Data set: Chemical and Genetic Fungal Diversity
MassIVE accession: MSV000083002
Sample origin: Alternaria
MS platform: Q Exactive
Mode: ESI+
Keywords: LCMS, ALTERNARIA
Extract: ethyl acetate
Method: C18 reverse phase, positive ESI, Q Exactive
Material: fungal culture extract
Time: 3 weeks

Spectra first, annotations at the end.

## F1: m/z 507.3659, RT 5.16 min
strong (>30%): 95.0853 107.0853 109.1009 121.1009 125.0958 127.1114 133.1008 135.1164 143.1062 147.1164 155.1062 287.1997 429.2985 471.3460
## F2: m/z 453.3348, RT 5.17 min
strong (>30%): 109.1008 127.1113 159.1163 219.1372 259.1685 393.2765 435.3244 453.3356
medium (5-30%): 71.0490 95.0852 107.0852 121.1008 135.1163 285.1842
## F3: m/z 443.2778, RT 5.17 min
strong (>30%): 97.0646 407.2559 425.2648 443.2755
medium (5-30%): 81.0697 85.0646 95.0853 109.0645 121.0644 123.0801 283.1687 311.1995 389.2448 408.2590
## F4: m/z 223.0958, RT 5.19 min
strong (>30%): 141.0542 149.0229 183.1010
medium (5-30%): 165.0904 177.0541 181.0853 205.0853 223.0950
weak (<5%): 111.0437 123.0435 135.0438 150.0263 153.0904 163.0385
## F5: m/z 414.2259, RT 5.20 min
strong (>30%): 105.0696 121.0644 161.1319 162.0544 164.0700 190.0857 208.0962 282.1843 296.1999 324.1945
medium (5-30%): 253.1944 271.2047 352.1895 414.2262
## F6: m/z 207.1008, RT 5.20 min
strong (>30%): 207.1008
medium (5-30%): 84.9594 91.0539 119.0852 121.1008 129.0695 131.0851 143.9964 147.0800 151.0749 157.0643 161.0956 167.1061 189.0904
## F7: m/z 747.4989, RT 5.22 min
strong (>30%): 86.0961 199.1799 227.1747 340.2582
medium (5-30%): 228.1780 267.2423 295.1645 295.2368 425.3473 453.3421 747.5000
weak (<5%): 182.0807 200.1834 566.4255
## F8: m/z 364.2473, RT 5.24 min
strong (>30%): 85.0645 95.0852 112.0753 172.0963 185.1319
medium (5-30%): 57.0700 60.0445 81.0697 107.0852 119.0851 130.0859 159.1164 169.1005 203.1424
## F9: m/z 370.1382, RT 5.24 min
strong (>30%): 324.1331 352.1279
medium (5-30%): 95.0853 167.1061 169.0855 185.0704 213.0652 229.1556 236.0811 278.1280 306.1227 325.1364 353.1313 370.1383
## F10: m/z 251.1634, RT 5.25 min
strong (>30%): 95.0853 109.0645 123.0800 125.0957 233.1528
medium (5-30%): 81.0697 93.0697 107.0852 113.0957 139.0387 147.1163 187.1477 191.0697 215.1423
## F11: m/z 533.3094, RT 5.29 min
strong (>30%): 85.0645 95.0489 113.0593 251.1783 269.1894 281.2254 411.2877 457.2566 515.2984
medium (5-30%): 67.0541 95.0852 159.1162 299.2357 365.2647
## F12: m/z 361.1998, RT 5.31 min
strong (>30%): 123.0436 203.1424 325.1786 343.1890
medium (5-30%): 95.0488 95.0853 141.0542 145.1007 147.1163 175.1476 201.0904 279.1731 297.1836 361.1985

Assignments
F1 (507.3659): Ion formula C30H51O6+; adduct and structure open.
Peaks:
95.0853: C7H11+
107.0853: C8H11+
109.1009: C8H13+
125.0958: C8H13O+
127.1114: C8H15O+
133.1008: C10H13+
135.1164: C10H15+
143.1062: C8H15O2+
147.1164: C11H15+
155.1062: C9H15O2+
287.1997: C19H27O2+
429.2985: C27H41O4+ loss of C3H10O2
471.3460: C30H47O4+ loss of 2 H2O
F2 (453.3348): Ion formula C30H45O3+; adduct and structure open.
Peaks:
71.0490: C4H7O+
95.0852: C7H11+
107.0852: C8H11+
109.1008: C8H13+
127.1113: C8H15O+
135.1163: C10H15+
159.1163: C12H15+
219.1372: C14H19O2+
259.1685: C17H23O2+
285.1842: C19H25O2+
393.2765: C27H37O2+ loss of C3H8O
435.3244: C30H43O2+ loss of H2O
453.3356: precursor
F3 (443.2778): Ion formula C27H39O5+; adduct and structure open.
Peaks:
81.0697: C6H9+
85.0646: C5H9O+
95.0853: C7H11+
97.0646: C6H9O+
109.0645: C7H9O+
121.0644: C8H9O+
123.0801: C8H11O+
283.1687: C19H23O2+
311.1995: C21H27O2+
407.2559: C27H35O3+ loss of 2 H2O
443.2755: precursor
F4 (223.0958): Ion formula C12H15O4+; adduct and structure open.
Peaks:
141.0542: C7H9O3+ loss of C5H6O
149.0229: C8H5O3+ loss of C4H10O
153.0904: C9H13O2+ loss of C3H2O2
165.0904: C10H13O2+ loss of C2H2O2
177.0541: C10H9O3+ loss of C2H6O
181.0853: C10H13O3+ loss of C2H2O
205.0853: C12H13O3+ loss of H2O
223.0950: precursor
F5 (414.2259): Likely formula C24H31NO5 ([M+H]+, ion C24H32NO5+).
Peaks:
105.0696: C8H9+
121.0644: C8H9O+
161.1319: C12H17+
162.0544: C9H8NO2+
164.0700: C9H10NO2+
190.0857: C11H12NO2+
208.0962: C11H14NO3+
253.1944: C19H25+
271.2047: C19H27O+
282.1843: C19H24NO+
296.1999: C20H26NO+
324.1945: C21H26NO2+ loss of C3H6O3
352.1895: C22H26NO3+ loss of C2H6O2
414.2262: precursor
F6 (207.1008): Level 4: C12H15O3+.
Peaks:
91.0539: C7H7+
119.0852: C9H11+ loss of C3H4O3
129.0695: C10H9+ loss of C2H6O3
131.0851: C10H11+ loss of C2H4O3
147.0800: C10H11O+ loss of C2H4O2
151.0749: C9H11O2+ loss of C3H4O
157.0643: C11H9O+ loss of CH6O2
161.0956: C11H13O+ loss of CH2O2
189.0904: C12H13O2+ loss of H2O
207.1008: precursor
F7 (747.4989): Likely formula C39H66N6O8 ([M+H]+, ion C39H67N6O8+). Class: Polypeptides.
Peaks:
86.0961: C5H12N+
182.0807: C9H12NO3+
199.1799: C11H23N2O+
227.1747: C12H23N2O2+
267.2423: C16H31N2O+
295.1645: C15H23N2O4+
295.2368: C17H31N2O2+
340.2582: C18H34N3O3+
425.3473: C23H45N4O3+
566.4255: C30H56N5O5+
747.5000: precursor
F8 (364.2473): Ion formula C21H34NO4+; adduct and structure open.
Peaks:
57.0700: C4H9+
60.0445: C2H6NO+
81.0697: C6H9+
85.0645: C5H9O+
95.0852: C7H11+
107.0852: C8H11+
112.0753: C6H10NO+
119.0851: C9H11+
130.0859: C6H12NO2+
159.1164: C12H15+
169.1005: C13H13+
172.0963: C8H14NO3+
185.1319: C14H17+
203.1424: C14H19O+
F9 (370.1382): Likely formula C19H19N3O5 ([M+H]+, ion C19H20N3O5+).
Peaks:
95.0853: C7H11+
167.1061: C10H15O2+
169.0855: C9H13O3+
185.0704: C11H9N2O+
213.0652: C12H9N2O2+
236.0811: C14H10N3O+
278.1280: C17H16N3O+ loss of C2H4O4
306.1227: C18H16N3O2+ loss of CH2O2 + H2O
324.1331: C18H18N3O3+ loss of CH2O2
352.1279: C19H18N3O4+ loss of H2O
370.1383: precursor
F10 (251.1634): Likely formula C15H22O3 ([M+H]+, ion C15H23O3+).
Peaks:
81.0697: C6H9+
93.0697: C7H9+
95.0853: C7H11+
107.0852: C8H11+
109.0645: C7H9O+
113.0957: C7H13O+
123.0800: C8H11O+
125.0957: C8H13O+
139.0387: C7H7O3+
147.1163: C11H15+
187.1477: C14H19+ loss of CH2O2 + H2O
215.1423: C15H19O+ loss of 2 H2O
233.1528: C15H21O2+ loss of H2O
F11 (533.3094): Ion formula C30H45O8+; adduct and structure open.
Peaks:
67.0541: C5H7+
85.0645: C5H9O+
95.0489: C6H7O+
95.0852: C7H11+
113.0593: C6H9O2+
159.1162: C12H15+
251.1783: C19H23+
269.1894: C19H25O+
281.2254: C21H29+
299.2357: C21H31O+
411.2877: C27H39O3+
457.2566: C27H37O6+ loss of C3H8O2
515.2984: C30H43O7+ loss of H2O
F12 (361.1998): Ion formula C21H29O5+; adduct and structure open. Class: Prenol lipids.
Peaks:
95.0488: C6H7O+
95.0853: C7H11+
123.0436: C7H7O2+
141.0542: C7H9O3+
145.1007: C11H13+
147.1163: C11H15+
175.1476: C13H19+
201.0904: C13H13O2+
203.1424: C14H19O+
279.1731: C20H23O+ loss of CH6O4
297.1836: C20H25O2+ loss of CH2O2 + H2O
325.1786: C21H25O3+ loss of 2 H2O
343.1890: C21H27O4+ loss of H2O
361.1985: precursor
